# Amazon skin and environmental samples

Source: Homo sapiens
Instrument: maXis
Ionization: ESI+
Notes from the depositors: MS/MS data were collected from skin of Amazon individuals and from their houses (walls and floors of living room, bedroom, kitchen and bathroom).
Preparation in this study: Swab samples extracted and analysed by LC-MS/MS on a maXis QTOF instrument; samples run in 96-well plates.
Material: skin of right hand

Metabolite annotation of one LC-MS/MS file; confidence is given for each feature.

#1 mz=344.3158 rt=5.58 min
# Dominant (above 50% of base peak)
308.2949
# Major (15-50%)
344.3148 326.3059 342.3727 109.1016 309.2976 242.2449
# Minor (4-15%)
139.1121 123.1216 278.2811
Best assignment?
The ion is C20H42NO3+.

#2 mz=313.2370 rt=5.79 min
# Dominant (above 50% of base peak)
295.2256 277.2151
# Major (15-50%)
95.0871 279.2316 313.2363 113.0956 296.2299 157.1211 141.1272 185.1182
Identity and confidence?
The ion is C18H33O4+.

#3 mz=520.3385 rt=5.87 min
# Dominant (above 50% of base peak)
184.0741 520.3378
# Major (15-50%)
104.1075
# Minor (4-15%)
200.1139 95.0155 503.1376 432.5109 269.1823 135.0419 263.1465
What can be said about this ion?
Lipid: LPC 18:2 (C26H50NO7P, [M+H]+). The chain is known only by its carbons and double bonds.

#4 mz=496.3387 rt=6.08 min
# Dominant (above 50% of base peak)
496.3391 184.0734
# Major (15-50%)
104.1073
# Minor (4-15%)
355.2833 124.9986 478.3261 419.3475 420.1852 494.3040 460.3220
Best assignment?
LPC 16:0, C24H50NO7P, [M+H]+; lysophosphatidylcholine by its class-specific fragments.

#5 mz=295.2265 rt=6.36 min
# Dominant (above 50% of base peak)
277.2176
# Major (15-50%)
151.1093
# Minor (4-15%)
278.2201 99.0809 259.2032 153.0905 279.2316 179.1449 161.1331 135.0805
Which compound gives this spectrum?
The ion is C18H31O3+.

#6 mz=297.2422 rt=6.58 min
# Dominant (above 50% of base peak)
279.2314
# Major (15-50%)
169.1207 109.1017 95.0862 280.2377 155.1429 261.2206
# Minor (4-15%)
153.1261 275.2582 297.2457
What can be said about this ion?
The ion is C18H33O3+.

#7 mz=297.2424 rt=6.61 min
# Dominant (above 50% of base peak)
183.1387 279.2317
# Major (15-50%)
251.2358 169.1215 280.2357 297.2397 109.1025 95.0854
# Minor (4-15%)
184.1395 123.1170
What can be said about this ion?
The ion is C18H33O3+.

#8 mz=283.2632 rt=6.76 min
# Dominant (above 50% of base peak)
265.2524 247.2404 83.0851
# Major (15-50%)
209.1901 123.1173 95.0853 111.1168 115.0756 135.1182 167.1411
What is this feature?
The ion is C18H35O2+.
